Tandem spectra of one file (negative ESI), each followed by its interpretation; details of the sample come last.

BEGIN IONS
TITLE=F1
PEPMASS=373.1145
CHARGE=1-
373.114 14 precursor
211.061 24 C10H11O5- (C6H10O5 lost)
193.051 11 C10H9O4- (C6H12O6 lost)
169.051 18 C8H9O4-
168.043 46 C8H8O4-•
154.027 9
153.020 100 C7H5O4-
137.996 9
134.037 10 C8H6O2-•
110.001 9
END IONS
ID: Ion C16H21O10-, likely [M-H]- of C16H22O10; structure open. Likely class: Organooxygen compounds. Estimated probability 0.97. Collision energy 27.5.

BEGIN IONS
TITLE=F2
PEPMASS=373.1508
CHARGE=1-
373.151 63 precursor
285.135 100 C14H21O6- (C3H4O3 lost)
243.124 10 C12H19O5- (C5H6O4 lost)
225.113 46 C12H17O4- (C5H8O5 lost)
223.134 10 C13H19O3- (C4H6O6 lost)
163.113 8 C11H15O-
111.045 14 C6H7O2-
105.019 20 C3H5O4-
83.050 11 C5H7O-
59.014 85 C2H3O2-
END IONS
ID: Ion C17H25O9-, likely [M-H]- of C17H26O9; structure open. Estimated probability 0.92. Collision energy 27.5.

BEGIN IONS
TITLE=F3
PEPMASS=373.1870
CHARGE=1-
341.117 3
152.073 2
113.025 4
101.025 4 C4H5O3-
89.025 3
73.030 4
71.014 8 C3H3O2-
68.984 8
59.014 100 C2H3O2-
END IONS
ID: Ion C18H29O8-, likely [M-H]- of C18H30O8; structure open. Estimated probability 0.95. Collision energy 27.5.

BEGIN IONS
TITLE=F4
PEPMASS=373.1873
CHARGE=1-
329.151 4
297.123 4
164.072 4
152.072 5
132.046 15
113.025 2
101.025 2
89.025 3
71.014 3
59.014 100 C2H3O2-
END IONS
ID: Ion C18H29O8-, likely [M-H]- of C18H30O8; structure open. Estimated probability 0.93. Collision energy 27.5.

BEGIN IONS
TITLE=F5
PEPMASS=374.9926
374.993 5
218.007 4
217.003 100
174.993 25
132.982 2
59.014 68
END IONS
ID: No annotation. Collision energy 27.5.

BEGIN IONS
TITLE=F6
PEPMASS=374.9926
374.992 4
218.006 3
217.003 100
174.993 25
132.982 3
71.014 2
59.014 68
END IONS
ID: No confident match or formula. Collision energy 27.5.

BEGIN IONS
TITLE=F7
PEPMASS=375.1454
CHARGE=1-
327.124 75 C19H19O5- (CH4O2 lost)
312.101 21 C18H16O5-•
287.150 67
227.129 32 C12H19O4- (C8H4O3 lost)
195.067 24 C10H11O4- (C10H12O3 lost)
165.056 68 C9H9O3-
164.048 22 C9H8O3-•
150.032 55 C8H6O3-•
149.025 100 C8H5O3-
59.014 68 C2H3O2-
END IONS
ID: Ion C20H23O7-, likely [M-H]- of C20H24O7; structure open. Estimated probability 0.95. Collision energy 27.5.
Chance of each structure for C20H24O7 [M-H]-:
52% COc1cc(C(O)C(CO)Oc2ccc(C=CCO)cc2OC)ccc1O
5% COc1cc(C=CCO)ccc1Oc1ccc(C(O)C(O)CO)cc1OC
5% COc1cc(C(O)C(CO)Oc2cccc(OC)c2C=CCO)ccc1O
38% none of these

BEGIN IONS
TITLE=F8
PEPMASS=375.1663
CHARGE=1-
375.166 33 precursor
288.155 10
287.150 100 C14H23O6- (C3H4O3 lost)
269.140 10 C14H21O5- (C3H6O4 lost)
228.133 3
227.129 43 C12H19O4- (C5H8O5 lost)
225.150 6 C13H21O3- (C4H6O6 lost)
209.118 10 C12H17O3- (C5H10O6 lost)
105.020 18 C3H5O4-
59.014 91 C2H3O2-
END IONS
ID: Composition C17H27O9-; not identified further. Estimated probability 0.99. Collision energy 27.5.

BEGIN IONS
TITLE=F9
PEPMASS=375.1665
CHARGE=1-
213.114 13
195.103 83 C11H15O3- (C6H12O6 lost)
151.113 48 C10H15O-
119.035 21 C4H7O4-
113.025 18 C5H5O3-
101.025 27 C4H5O3-
89.025 54 C3H5O3-
85.030 12 C4H5O2-
71.014 54 C3H3O2-
59.014 100 C2H3O2-
END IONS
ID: Level 3: related to the [M-H]- ion of 12:4+3O fatty acyl hexoside, O=C(O)CC1CCC(=O)C1CC=CCCOC1OC(CO)C(O)C(O)C1O, with -C (-12.0000 Da). Likely C17H28O9, observed as [M-H]-. The link is tentative. Collision energy 27.5.

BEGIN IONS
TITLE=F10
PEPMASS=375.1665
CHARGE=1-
375.166 39 precursor
288.154 8
287.150 100 C14H23O6- (C3H4O3 lost)
269.139 13 C14H21O5- (C3H6O4 lost)
227.129 45 C12H19O4- (C5H8O5 lost)
225.150 6 C13H21O3- (C4H6O6 lost)
209.119 9 C12H17O3- (C5H10O6 lost)
105.020 22 C3H5O4-
69.043 4
59.014 83 C2H3O2-
END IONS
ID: Ion C17H27O9-, likely [M-H]- of C17H28O9; structure open. Estimated probability 0.71. Collision energy 27.5.

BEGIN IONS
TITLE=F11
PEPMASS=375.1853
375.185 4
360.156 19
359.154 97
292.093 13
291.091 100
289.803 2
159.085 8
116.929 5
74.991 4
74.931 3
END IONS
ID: Unknown. Collision energy 27.5.

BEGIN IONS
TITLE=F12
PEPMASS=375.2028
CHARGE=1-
333.193 2
287.149 6
285.134 3
227.129 4
113.025 5 C5H5O3-
105.019 2
101.025 3
85.030 3
71.014 7 C3H3O2-
59.014 100 C2H3O2-
END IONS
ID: Composition C18H31O8-; not identified further. Estimated probability 1.00. Collision energy 27.5.

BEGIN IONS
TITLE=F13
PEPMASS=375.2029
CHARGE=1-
161.046 3
113.025 3
101.025 2
71.014 4
59.014 100 C2H3O2-
END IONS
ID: Composition C18H31O8-; not identified further. Estimated probability 1.00. Collision energy 27.5.

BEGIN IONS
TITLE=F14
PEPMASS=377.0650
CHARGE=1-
341.088 15 C15H17O9- (HCl lost)
297.098 5 C14H17O7- (CHClO2 lost)
179.035 6 C9H7O4- (C6H11ClO5 lost)
136.049 5
135.045 100 C8H7O2-
59.014 4 C2H3O2-
END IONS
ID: Ion C15H18ClO9-, likely [M+Cl]- of C15H18O9; structure open. Estimated probability 0.96. Collision energy 27.5.

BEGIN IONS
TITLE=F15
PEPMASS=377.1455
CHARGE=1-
377.144 42 precursor
259.119 87 C12H19O6- (C4H6O4 lost)
199.098 9 C10H15O4- (C6H10O6 lost)
197.118 12 C11H17O3- (C5H8O7 lost)
185.082 100 C9H13O4- (C7H12O6 lost)
167.071 9 C9H11O3-
135.030 10 C4H7O5-
125.061 24 C7H9O2-
73.030 38 C3H5O2-
59.014 82 C2H3O2-
END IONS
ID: Ion C16H25O10-, likely [M-H]- of C16H26O10; structure open. Estimated probability 0.89. Collision energy 27.5.

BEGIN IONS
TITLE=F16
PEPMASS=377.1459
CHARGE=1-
377.144 47 precursor
329.139 38
259.119 91 C12H19O6- (C4H6O4 lost)
185.082 29 C9H13O4- (C7H12O6 lost)
149.025 39 C8H5O3-
141.056 24 C7H9O3-
97.066 41 C6H9O-
73.030 47 C3H5O2-
71.014 18 C3H3O2-
59.014 100 C2H3O2-
END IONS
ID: Composition C16H25O10-; not identified further. Estimated probability 1.00. Collision energy 27.5.

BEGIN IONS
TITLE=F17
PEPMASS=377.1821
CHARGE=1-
377.182 100 precursor
215.129 3 C11H19O4- (C6H10O5 lost)
113.025 7 C5H5O3-
101.025 13 C4H5O3-
89.025 6 C3H5O3-
85.030 8 C4H5O2-
73.029 6 C3H5O2-
72.993 17 C2HO3-
71.014 17 C3H3O2-
59.014 23 C2H3O2-
END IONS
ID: Ion C17H29O9-, likely [M-H]- of C17H30O9; structure open. Estimated probability 0.95. Collision energy 27.5.

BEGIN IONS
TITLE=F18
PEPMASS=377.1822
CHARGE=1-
377.182 100 precursor
161.046 5 C6H9O5-
119.035 7 C4H7O4-
113.025 16 C5H5O3-
101.025 27 C4H5O3-
89.025 21 C3H5O3-
85.030 15 C4H5O2-
73.030 13 C3H5O2-
71.014 38 C3H3O2-
59.014 97 C2H3O2-
END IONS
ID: Ion C17H29O9-, likely [M-H]- of C17H30O9; structure open. Estimated probability 0.95. Collision energy 27.5.

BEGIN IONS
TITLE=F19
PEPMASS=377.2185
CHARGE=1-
335.208 3
113.025 2
101.025 4
85.030 2
71.014 5 C3H3O2-
59.014 100 C2H3O2-
END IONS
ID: Composition C18H33O8-; not identified further. Likely class: Fatty Acyls. Estimated probability 1.00. Collision energy 27.5.

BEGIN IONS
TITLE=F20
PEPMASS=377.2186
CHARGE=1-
335.207 5
113.025 3
101.025 4 C4H5O3-
85.030 4
73.030 3
71.014 6 C3H3O2-
69.013 6
59.014 100 C2H3O2-
END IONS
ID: Composition C18H33O8-; not identified further. Likely class: Fatty Acyls. Estimated probability 1.00. Collision energy 27.5.

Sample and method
Study organism: Platycodon grandiflorus
MS platform: Q Exactive
Study: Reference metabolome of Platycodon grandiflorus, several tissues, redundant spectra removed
